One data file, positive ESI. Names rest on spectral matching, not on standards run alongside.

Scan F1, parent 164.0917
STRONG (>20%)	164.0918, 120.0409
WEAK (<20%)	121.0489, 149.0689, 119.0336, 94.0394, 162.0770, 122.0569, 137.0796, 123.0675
Level 3: C7H9N5 | [M+H]+ | 6-dimethylaminopurine or isomer | CN(C)c1ncnc2nc[nH]c12. RT = 0.4 min.
Peak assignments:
  164.0918 C7H10N5+ (precursor)
  121.0489 C5H5N4+ loss of C2H5N
  94.0394 C4H4N3+ loss of C3H6N2

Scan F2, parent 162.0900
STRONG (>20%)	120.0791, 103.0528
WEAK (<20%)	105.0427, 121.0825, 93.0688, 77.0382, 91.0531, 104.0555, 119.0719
C10H12NO+; most likely C10H11NO as [M+H]+. No structure assigned. RT = 1.9 min.
Peak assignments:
  120.0791 C8H10N+ loss of C2H2O
  103.0528 C8H7+ loss of C2H5NO
  93.0688 C7H9+ loss of C3H3NO
  91.0531 C7H7+ loss of C3H5NO
  77.0382 C6H5+ loss of C4H7NO

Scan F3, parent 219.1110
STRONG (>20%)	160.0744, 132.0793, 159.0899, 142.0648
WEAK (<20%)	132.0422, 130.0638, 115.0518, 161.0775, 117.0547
C12H15N2O2+; most likely C12H14N2O2 as [M+H]+. No structure assigned. RT = 2.4 min.
Peak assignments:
  160.0744 C10H10NO+ loss of C2H5NO
  159.0899 C10H11N2+ loss of C2H4O2
  142.0648 C10H8N+ loss of C2H7NO2
  132.0793 C9H10N+ loss of C3H5NO2
  132.0422 C8H6NO+ loss of C4H9NO
  130.0638 C9H8N+ loss of C3H7NO2
  115.0518 C9H7+
Chance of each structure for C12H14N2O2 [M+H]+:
  0.08 1-acetyl-1,2,3,3a,8,8ahexahydropyrrolo[2,3-b]indol-3a-ol, CC(=O)N1CCC2(O)c3ccccc3NC12
  0.06 N-[2-(2-oxo-1,3-dihydroindol-3-yl)ethyl]acetamide, CC(=O)NCCC1C(=O)Nc2ccccc21
  0.03 N-Acetylserotonin, CC(=O)NCCc1c[nH]c2ccc(O)cc12
  0.83 none of these

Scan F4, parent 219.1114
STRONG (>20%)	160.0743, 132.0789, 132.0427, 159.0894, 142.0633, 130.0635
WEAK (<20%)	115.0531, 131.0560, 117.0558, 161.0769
C12H15N2O2+; most likely C12H14N2O2 as [M+H]+. No structure assigned. RT = 2.4 min.
Peak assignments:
  160.0743 C10H10NO+ loss of C2H5NO
  159.0894 C10H11N2+ loss of C2H4O2
  142.0633 C10H8N+ loss of C2H7NO2
  132.0789 C9H10N+ loss of C3H5NO2
  132.0427 C8H6NO+ loss of C4H9NO
  130.0635 C9H8N+ loss of C3H7NO2
  115.0531 C9H7+
Chance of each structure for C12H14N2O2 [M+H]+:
  0.08 1-acetyl-1,2,3,3a,8,8ahexahydropyrrolo[2,3-b]indol-3a-ol, CC(=O)N1CCC2(O)c3ccccc3NC12
  0.06 N-[2-(2-oxo-1,3-dihydroindol-3-yl)ethyl]acetamide, CC(=O)NCCC1C(=O)Nc2ccccc21
  0.03 N-Acetylserotonin, CC(=O)NCCc1c[nH]c2ccc(O)cc12
  0.83 none of these

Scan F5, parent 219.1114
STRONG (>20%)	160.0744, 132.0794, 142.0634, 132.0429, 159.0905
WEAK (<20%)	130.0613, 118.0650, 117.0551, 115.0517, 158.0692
C12H15N2O2+; most likely C12H14N2O2 as [M+H]+. No structure assigned. Class: Indoles and derivatives. RT = 2.5 min.
Peak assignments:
  160.0744 C10H10NO+ loss of C2H5NO
  159.0905 C10H11N2+ loss of C2H4O2
  142.0634 C10H8N+ loss of C2H7NO2
  132.0794 C9H10N+ loss of C3H5NO2
  132.0429 C8H6NO+ loss of C4H9NO
  118.0650 C8H8N+
  115.0517 C9H7+
Chance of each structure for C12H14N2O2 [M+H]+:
  0.08 1-acetyl-1,2,3,3a,8,8ahexahydropyrrolo[2,3-b]indol-3a-ol, CC(=O)N1CCC2(O)c3ccccc3NC12
  0.06 N-[2-(2-oxo-1,3-dihydroindol-3-yl)ethyl]acetamide, CC(=O)NCCC1C(=O)Nc2ccccc21
  0.03 N-Acetylserotonin, CC(=O)NCCc1c[nH]c2ccc(O)cc12
  0.83 none of these

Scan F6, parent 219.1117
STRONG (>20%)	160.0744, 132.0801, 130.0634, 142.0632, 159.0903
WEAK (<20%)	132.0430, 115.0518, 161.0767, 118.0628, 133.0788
C12H15N2O2+; most likely C12H14N2O2 as [M+H]+. No structure assigned. Class: Indoles and derivatives. RT = 2.5 min.
Peak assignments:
  160.0744 C10H10NO+ loss of C2H5NO
  159.0903 C10H11N2+ loss of C2H4O2
  142.0632 C10H8N+ loss of C2H7NO2
  132.0801 C9H10N+ loss of C3H5NO2
  132.0430 C8H6NO+ loss of C4H9NO
  130.0634 C9H8N+ loss of C3H7NO2
  118.0628 C8H8N+
  115.0518 C9H7+
Chance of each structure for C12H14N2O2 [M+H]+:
  0.08 1-acetyl-1,2,3,3a,8,8ahexahydropyrrolo[2,3-b]indol-3a-ol, CC(=O)N1CCC2(O)c3ccccc3NC12
  0.06 N-[2-(2-oxo-1,3-dihydroindol-3-yl)ethyl]acetamide, CC(=O)NCCC1C(=O)Nc2ccccc21
  0.03 N-Acetylserotonin, CC(=O)NCCc1c[nH]c2ccc(O)cc12
  0.83 none of these

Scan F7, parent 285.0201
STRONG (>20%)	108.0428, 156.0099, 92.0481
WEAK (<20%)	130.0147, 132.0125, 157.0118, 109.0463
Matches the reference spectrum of Sulfachloropyridazine. Formula C10H9ClN4O2S, ion [M+H]+, structure Nc1ccc(S(=O)(=O)Nc2ccc(Cl)nn2)cc1. Stereochemistry is not determined. (Benzenoids / Benzene and substituted derivatives). RT = 2.8 min.
Peak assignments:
  156.0099 C6H6NO2S+
  130.0147 C4H5ClN3+
  108.0428 C6H6NO+
  92.0481 C6H6N+

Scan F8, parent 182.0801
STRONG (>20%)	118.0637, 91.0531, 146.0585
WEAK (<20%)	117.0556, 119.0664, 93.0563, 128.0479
C9H12NO3+; most likely C9H11NO3 as [M+H]+. No structure assigned. RT = 2.9 min.
Peak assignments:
  146.0585 C9H8NO+ loss of 2 H2O
  128.0479 C9H6N+ loss of 3 H2O
  118.0637 C8H8N+ loss of CH2O2 + H2O
  91.0531 C7H7+ loss of C2H5NO3
Chance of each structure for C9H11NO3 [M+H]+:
  0.23 O=C(O)c1ccccc1NCCO
  0.77 none of these

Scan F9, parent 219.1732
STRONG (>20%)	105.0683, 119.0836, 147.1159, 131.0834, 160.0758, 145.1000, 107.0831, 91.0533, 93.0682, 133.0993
The ion is C15H23O+. RT = 3.0 min.
Peak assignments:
  147.1159 C11H15+ loss of C4H8O
  145.1000 C11H13+ loss of C4H10O
  133.0993 C10H13+ loss of C5H10O
  131.0834 C10H11+ loss of C5H12O
  119.0836 C9H11+
  107.0831 C8H11+
  105.0683 C8H9+
  93.0682 C7H9+
  91.0533 C7H7+

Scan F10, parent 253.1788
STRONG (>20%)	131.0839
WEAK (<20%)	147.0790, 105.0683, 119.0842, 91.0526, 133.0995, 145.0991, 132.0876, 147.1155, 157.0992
C15H25O3+; most likely C15H24O3 as [M+H]+. No structure assigned. RT = 3.1 min.
Peak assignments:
  157.0992 C12H13+ loss of C3H12O3
  147.1155 C11H15+
  133.0995 C10H13+
  131.0839 C10H11+
  119.0842 C9H11+
  105.0683 C8H9+
  91.0526 C7H7+

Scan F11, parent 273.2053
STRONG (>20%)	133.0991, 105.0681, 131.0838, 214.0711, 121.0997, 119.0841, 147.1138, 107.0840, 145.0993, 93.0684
C15H29O4+; most likely C15H28O4 as [M+H]+. No structure assigned. RT = 3.1 min.
Peak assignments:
  147.1138 C11H15+
  145.0993 C11H13+
  133.0991 C10H13+
  131.0838 C10H11+
  121.0997 C9H13+
  119.0841 C9H11+
  107.0840 C8H11+
  105.0681 C8H9+
  93.0684 C7H9+

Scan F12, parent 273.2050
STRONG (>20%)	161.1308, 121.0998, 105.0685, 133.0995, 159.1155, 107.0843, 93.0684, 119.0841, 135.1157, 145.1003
C15H29O4+; most likely C15H28O4 as [M+H]+. No structure assigned. RT = 3.2 min.
Peak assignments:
  161.1308 C12H17+
  159.1155 C12H15+
  145.1003 C11H13+
  135.1157 C10H15+
  133.0995 C10H13+
  121.0998 C9H13+
  119.0841 C9H11+
  107.0843 C8H11+
  105.0685 C8H9+
  93.0684 C7H9+

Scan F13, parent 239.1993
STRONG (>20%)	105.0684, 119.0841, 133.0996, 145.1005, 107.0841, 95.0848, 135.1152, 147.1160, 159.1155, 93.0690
The ion is C15H27O2+. RT = 3.4 min.
Peak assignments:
  159.1155 C12H15+ loss of C3H12O2
  135.1152 C10H15+
  119.0841 C9H11+
  107.0841 C8H11+
  105.0684 C8H9+
  95.0848 C7H11+
  93.0690 C7H9+
Chance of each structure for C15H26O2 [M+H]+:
  0.12 1beta,6alpha-dihydroxy-4(14)-eudesmene, C=C1CCC(O)C2(C)CCC(C(C)C)C(O)C12
  0.88 none of these

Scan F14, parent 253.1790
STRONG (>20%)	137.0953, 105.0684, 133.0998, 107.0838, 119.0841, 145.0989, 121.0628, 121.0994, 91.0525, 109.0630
The ion is C15H25O3+. RT = 3.4 min.
Peak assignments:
  137.0953 C9H13O+
  133.0998 C10H13+
  121.0994 C9H13+
  121.0628 C8H9O+
  119.0841 C9H11+
  109.0630 C7H9O+
  107.0838 C8H11+
  105.0684 C8H9+
  91.0525 C7H7+

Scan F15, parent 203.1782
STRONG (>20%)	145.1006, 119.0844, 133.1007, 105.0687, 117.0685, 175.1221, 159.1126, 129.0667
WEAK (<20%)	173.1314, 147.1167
The ion is C15H23+. RT = 3.7 min.
Peak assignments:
  173.1314 C13H17+ loss of C2H6
  147.1167 C11H15+ loss of C4H8
  145.1006 C11H13+ loss of C4H10
  133.1007 C10H13+ loss of C5H10
  119.0844 C9H11+ loss of C6H12
  117.0685 C9H9+ loss of C6H14
  105.0687 C8H9+ loss of C7H14

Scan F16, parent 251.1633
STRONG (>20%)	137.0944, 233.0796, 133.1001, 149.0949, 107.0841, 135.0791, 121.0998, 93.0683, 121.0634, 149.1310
The ion is C15H23O3+. RT = 3.9 min.
Peak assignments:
  149.1310 C11H17+
  149.0949 C10H13O+
  137.0944 C9H13O+
  135.0791 C9H11O+
  133.1001 C10H13+
  121.0998 C9H13+
  121.0634 C8H9O+
  107.0841 C8H11+
  93.0683 C7H9+
Chance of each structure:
  0.09 CC1=CC(=O)CC(C)(C)C1(O)CCC(C)CC(=O)O as [M+H-H2O]+
  0.06 CC(=O)OC(C)C=CC1C(C)=CC(=O)CC1(C)C as [M+H]+
  0.85 none of these

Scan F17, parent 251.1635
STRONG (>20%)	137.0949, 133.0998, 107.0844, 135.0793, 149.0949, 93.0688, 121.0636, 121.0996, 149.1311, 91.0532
The ion is C15H23O3+. RT = 3.9 min.
Peak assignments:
  149.1311 C11H17+
  149.0949 C10H13O+
  137.0949 C9H13O+
  135.0793 C9H11O+
  133.0998 C10H13+
  121.0996 C9H13+
  121.0636 C8H9O+
  107.0844 C8H11+
  93.0688 C7H9+
  91.0532 C7H7+
Chance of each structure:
  0.09 CC1=CC(=O)CC(C)(C)C1(O)CCC(C)CC(=O)O as [M+H-H2O]+
  0.06 CC(=O)OC(C)C=CC1C(C)=CC(=O)CC1(C)C as [M+H]+
  0.85 none of these

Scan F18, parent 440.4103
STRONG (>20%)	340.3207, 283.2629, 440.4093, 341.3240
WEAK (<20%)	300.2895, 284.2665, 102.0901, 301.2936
C27H54NO3+; most likely C27H53NO3 as [M+H]+. No structure assigned. RT = 5.2 min.
Peak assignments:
  440.4093 C27H54NO3+ (precursor)
  340.3207 C21H42NO2+
  300.2895 C18H38NO2+
  283.2629 C18H35O2+
  102.0901 C5H12NO+
Chance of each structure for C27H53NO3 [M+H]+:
  0.20 CCCCCCCCCCCCCCCC(=O)OCCN1C(C)(C)CC(O)CC1(C)C (in silico)
  0.80 none of these

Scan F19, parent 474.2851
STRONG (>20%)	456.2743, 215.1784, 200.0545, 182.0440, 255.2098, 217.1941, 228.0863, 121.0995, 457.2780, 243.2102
The ion is C27H40NO6+. RT = 5.7 min.
Peak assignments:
  456.2743 C27H38NO5+ loss of H2O
  255.2098 C19H27+
  243.2102 C18H27+
  228.0863 C10H14NO5+
  217.1941 C16H25+
  215.1784 C16H23+
  200.0545 C8H10NO5+
  182.0440 C8H8NO4+
  121.0995 C9H13+

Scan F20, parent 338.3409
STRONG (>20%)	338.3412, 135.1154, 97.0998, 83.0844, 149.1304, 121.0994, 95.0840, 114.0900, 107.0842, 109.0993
C22H43NO, seen as [M+H]+: FA 22:1 amide. (fatty acid amide). RT = 6.8 min.
Peak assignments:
  338.3412 C22H44NO+ (precursor)
  149.1304 C11H17+
  135.1154 C10H15+
  121.0994 C9H13+
  114.0900 C6H12NO+
  109.0993 C8H13+
  107.0842 C8H11+
  97.0998 C7H13+
  95.0840 C7H11+
  83.0844 C6H11+

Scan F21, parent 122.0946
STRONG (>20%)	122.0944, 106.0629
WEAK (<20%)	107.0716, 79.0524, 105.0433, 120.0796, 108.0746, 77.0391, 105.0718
C8H12N+; most likely C8H11N as [M+H]+. No structure assigned. RT = 6.9 min.
Peak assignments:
  122.0944 C8H12N+ (precursor)
  106.0629 C7H8N+ loss of CH4
  79.0524 C6H7+ loss of C2H5N
  77.0391 C6H5+ loss of C2H7N
Chance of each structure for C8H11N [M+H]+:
  0.21 2,4,6-Trimethylpyridine, Cc1cc(C)nc(C)c1
  0.04 3,5-Xylidine, Cc1cc(C)cc(N)c1
  0.03 2,3-Xylidine, Cc1cccc(N)c1C
  0.03 2,4-Dimethylaniline, Cc1ccc(N)c(C)c1
  0.69 none of these

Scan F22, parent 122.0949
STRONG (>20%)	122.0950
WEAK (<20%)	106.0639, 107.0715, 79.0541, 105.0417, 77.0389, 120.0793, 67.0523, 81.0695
C8H12N+; most likely C8H11N as [M+H]+. No structure assigned. RT = 6.9 min.
Peak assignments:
  122.0950 C8H12N+ (precursor)
  106.0639 C7H8N+ loss of CH4
  81.0695 C6H9+ loss of C2H3N
  79.0541 C6H7+ loss of C2H5N
  77.0389 C6H5+ loss of C2H7N
  67.0523 C5H7+ loss of C3H5N
Chance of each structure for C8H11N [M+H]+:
  0.21 2,4,6-Trimethylpyridine, Cc1cc(C)nc(C)c1
  0.04 3,5-Xylidine, Cc1cc(C)cc(N)c1
  0.03 2,3-Xylidine, Cc1cccc(N)c1C
  0.03 2,4-Dimethylaniline, Cc1ccc(N)c(C)c1
  0.69 none of these

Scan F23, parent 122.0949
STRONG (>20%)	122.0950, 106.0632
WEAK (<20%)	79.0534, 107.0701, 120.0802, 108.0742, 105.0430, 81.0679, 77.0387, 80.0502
C8H12N+; most likely C8H11N as [M+H]+. No structure assigned. RT = 7.0 min.
Peak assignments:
  122.0950 C8H12N+ (precursor)
  106.0632 C7H8N+ loss of CH4
  81.0679 C6H9+ loss of C2H3N
  80.0502 C5H6N+ loss of C3H6
  79.0534 C6H7+ loss of C2H5N
  77.0387 C6H5+ loss of C2H7N
Chance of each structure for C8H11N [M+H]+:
  0.21 2,4,6-Trimethylpyridine, Cc1cc(C)nc(C)c1
  0.04 3,5-Xylidine, Cc1cc(C)cc(N)c1
  0.03 2,3-Xylidine, Cc1cccc(N)c1C
  0.03 2,4-Dimethylaniline, Cc1ccc(N)c(C)c1
  0.69 none of these

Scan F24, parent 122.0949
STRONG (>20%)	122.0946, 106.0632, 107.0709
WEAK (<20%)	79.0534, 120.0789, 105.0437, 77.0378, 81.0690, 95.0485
C8H12N+; most likely C8H11N as [M+H]+. No structure assigned. RT = 7.0 min.
Peak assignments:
  122.0946 C8H12N+ (precursor)
  106.0632 C7H8N+ loss of CH4
  81.0690 C6H9+ loss of C2H3N
  79.0534 C6H7+ loss of C2H5N
  77.0378 C6H5+ loss of C2H7N
Chance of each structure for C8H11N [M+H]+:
  0.21 2,4,6-Trimethylpyridine, Cc1cc(C)nc(C)c1
  0.04 3,5-Xylidine, Cc1cc(C)cc(N)c1
  0.03 2,3-Xylidine, Cc1cccc(N)c1C
  0.03 2,4-Dimethylaniline, Cc1ccc(N)c(C)c1
  0.69 none of these

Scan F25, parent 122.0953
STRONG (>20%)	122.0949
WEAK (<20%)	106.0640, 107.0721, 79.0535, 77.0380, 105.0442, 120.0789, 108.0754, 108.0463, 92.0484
The ion is C8H12N+. RT = 7.5 min.
Peak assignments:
  122.0949 C8H12N+ (precursor)
  106.0640 C7H8N+ loss of CH4
  92.0484 C6H6N+ loss of C2H6
  79.0535 C6H7+ loss of C2H5N
  77.0380 C6H5+ loss of C2H7N

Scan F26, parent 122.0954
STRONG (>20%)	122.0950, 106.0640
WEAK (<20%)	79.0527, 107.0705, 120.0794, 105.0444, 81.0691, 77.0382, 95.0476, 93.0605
The ion is C8H12N+. RT = 7.6 min.
Peak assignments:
  122.0950 C8H12N+ (precursor)
  106.0640 C7H8N+ loss of CH4
  81.0691 C6H9+ loss of C2H3N
  79.0527 C6H7+ loss of C2H5N
  77.0382 C6H5+ loss of C2H7N

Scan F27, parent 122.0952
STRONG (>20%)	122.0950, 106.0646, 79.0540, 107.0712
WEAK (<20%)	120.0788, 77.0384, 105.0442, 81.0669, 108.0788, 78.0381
The ion is C8H12N+. RT = 7.6 min.
Peak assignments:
  122.0950 C8H12N+ (precursor)
  108.0788 C7H10N+ loss of CH2
  106.0646 C7H8N+ loss of CH4
  79.0540 C6H7+ loss of C2H5N
  77.0384 C6H5+ loss of C2H7N

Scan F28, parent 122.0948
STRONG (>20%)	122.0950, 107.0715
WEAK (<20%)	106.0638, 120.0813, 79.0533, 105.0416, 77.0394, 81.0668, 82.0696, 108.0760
C8H12N+; most likely C8H11N as [M+H]+. No structure assigned. RT = 8.2 min.
Peak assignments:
  122.0950 C8H12N+ (precursor)
  106.0638 C7H8N+ loss of CH4
  79.0533 C6H7+ loss of C2H5N
  77.0394 C6H5+ loss of C2H7N
Chance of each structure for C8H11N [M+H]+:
  0.21 2,4,6-Trimethylpyridine, Cc1cc(C)nc(C)c1
  0.04 3,5-Xylidine, Cc1cc(C)cc(N)c1
  0.03 2,3-Xylidine, Cc1cccc(N)c1C
  0.03 2,4-Dimethylaniline, Cc1ccc(N)c(C)c1
  0.69 none of these

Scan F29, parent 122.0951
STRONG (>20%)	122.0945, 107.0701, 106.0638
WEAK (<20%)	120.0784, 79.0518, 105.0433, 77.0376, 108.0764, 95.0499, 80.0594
C8H12N+; most likely C8H11N as [M+H]+. No structure assigned. Class: Pyridines and derivatives. RT = 8.2 min.
Peak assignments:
  122.0945 C8H12N+ (precursor)
  106.0638 C7H8N+ loss of CH4
  79.0518 C6H7+ loss of C2H5N
  77.0376 C6H5+ loss of C2H7N
Chance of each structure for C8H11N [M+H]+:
  0.38 2,4,6-Trimethylpyridine, Cc1cc(C)nc(C)c1
  0.04 2,3,6-trimethylpyridine, Cc1ccc(C)c(C)n1
  0.58 none of these

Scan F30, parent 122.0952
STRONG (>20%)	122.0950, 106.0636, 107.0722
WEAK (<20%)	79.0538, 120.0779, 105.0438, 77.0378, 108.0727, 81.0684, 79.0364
C8H12N+; most likely C8H11N as [M+H]+. No structure assigned. RT = 8.2 min.
Peak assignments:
  122.0950 C8H12N+ (precursor)
  106.0636 C7H8N+ loss of CH4
  81.0684 C6H9+ loss of C2H3N
  79.0538 C6H7+ loss of C2H5N
  77.0378 C6H5+ loss of C2H7N
Chance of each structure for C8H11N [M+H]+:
  0.21 2,4,6-Trimethylpyridine, Cc1cc(C)nc(C)c1
  0.04 3,5-Xylidine, Cc1cc(C)cc(N)c1
  0.03 2,3-Xylidine, Cc1cccc(N)c1C
  0.03 2,4-Dimethylaniline, Cc1ccc(N)c(C)c1
  0.69 none of these

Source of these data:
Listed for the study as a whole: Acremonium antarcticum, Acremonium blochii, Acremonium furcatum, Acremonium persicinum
MS platform: impact HD
Study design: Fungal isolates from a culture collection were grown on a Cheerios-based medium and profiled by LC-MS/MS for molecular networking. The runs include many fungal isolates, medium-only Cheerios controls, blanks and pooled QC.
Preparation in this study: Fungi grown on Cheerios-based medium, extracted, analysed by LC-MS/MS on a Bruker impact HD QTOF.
Medium: Cheerios-based medium
Method: LC-MS/MS, Bruker impact HD
Title: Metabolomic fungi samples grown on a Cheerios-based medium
